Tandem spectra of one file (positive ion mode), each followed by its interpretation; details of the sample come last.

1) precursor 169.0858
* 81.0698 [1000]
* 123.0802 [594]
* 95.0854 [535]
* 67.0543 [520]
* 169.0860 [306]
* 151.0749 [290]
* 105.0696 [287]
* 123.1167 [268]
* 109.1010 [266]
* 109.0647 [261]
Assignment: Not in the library, but it fragments like Jasmonic acid (CCC=CCC1C(=O)CCC1CC(=O)O) offset by -42.0470 = -C3H6. So [M+H]+ of C9H12O3. The formula is firmer than the structure. tR 1.5 min.
Peaks: 67.0543 C5H7+ loss of C4H6O3; 81.0698 C6H9+ loss of C3H4O3; 95.0854 C7H11+ loss of C2H2O3; 105.0696 C8H9+ loss of CH2O2 + H2O; 109.0647 C7H9O+ loss of C2H4O2; 123.0802 C8H11O+ loss of CH2O2; 151.0749 C9H11O2+ loss of H2O; 169.0860 C9H13O3+ precursor

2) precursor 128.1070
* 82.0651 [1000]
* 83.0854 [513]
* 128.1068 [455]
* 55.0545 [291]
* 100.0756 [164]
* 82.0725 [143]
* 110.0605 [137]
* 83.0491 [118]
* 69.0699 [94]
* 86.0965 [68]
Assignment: Ion formula C7H14NO+; adduct and structure open. Estimated probability 1.00. tR 1.2 min.
Peaks: 55.0545 C4H7+ loss of C3H7NO; 69.0699 C5H9+ loss of C2H5NO; 82.0651 C5H8N+ loss of C2H6O; 83.0491 C5H7O+ loss of C2H7N; 83.0854 C6H11+ loss of CH3NO; 86.0965 C5H12N+ loss of C2H2O; 100.0756 C5H10NO+ loss of C2H4; 128.1068 C7H14NO+ precursor

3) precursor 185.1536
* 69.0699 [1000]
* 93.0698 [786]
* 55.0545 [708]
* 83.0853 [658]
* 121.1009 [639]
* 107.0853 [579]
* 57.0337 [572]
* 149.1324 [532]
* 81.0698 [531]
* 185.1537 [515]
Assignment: Ion formula C11H21O2+; adduct and structure open. Estimated probability 1.00. tR 1.1 min.
Peaks: 55.0545 C4H7+ loss of C7H14O2; 57.0337 C3H5O+ loss of C8H16O; 69.0699 C5H9+ loss of C6H12O2; 81.0698 C6H9+ loss of C5H12O2; 83.0853 C6H11+ loss of C5H10O2; 93.0698 C7H9+ loss of C4H12O2; 107.0853 C8H11+ loss of C3H10O2; 121.1009 C9H13+ loss of C2H8O2; 149.1324 C11H17+ loss of 2 H2O; 185.1537 C11H21O2+ precursor

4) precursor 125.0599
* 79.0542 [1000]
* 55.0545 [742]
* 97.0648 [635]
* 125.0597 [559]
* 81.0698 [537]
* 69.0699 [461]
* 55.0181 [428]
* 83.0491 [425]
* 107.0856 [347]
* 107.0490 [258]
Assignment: Ion formula C7H9O2+; adduct and structure open. Estimated probability 1.00. tR 1.2 min.
Peaks: 55.0181 C3H3O+ loss of C4H6O; 55.0545 C4H7+ loss of C3H2O2; 69.0699 C5H9+ loss of C2O2; 79.0542 C6H7+ loss of CH2O2; 81.0698 C6H9+ loss of CO2; 83.0491 C5H7O+ loss of C2H2O; 97.0648 C6H9O+ loss of CO; 107.0490 C7H7O+ loss of H2O; 125.0597 C7H9O2+ precursor

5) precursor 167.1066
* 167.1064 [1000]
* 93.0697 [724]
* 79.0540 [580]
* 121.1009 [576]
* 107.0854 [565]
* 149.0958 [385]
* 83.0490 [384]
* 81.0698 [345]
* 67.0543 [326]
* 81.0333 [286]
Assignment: Ion formula C10H15O2+; adduct and structure open. Estimated probability 1.00. tR 1.2 min.
Peaks: 67.0543 C5H7+ loss of C5H8O2; 79.0540 C6H7+ loss of C4H8O2; 81.0333 C5H5O+ loss of C5H10O; 81.0698 C6H9+ loss of C4H6O2; 83.0490 C5H7O+ loss of C5H8O; 93.0697 C7H9+ loss of C3H6O2; 107.0854 C8H11+ loss of C2H4O2; 121.1009 C9H13+ loss of CH2O2; 149.0958 C10H13O+ loss of H2O; 167.1064 C10H15O2+ precursor

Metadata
Mass spectrometer: Q Exactive
Study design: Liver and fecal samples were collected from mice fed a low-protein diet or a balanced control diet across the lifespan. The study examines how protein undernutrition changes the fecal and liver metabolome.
Run type: blank
Title: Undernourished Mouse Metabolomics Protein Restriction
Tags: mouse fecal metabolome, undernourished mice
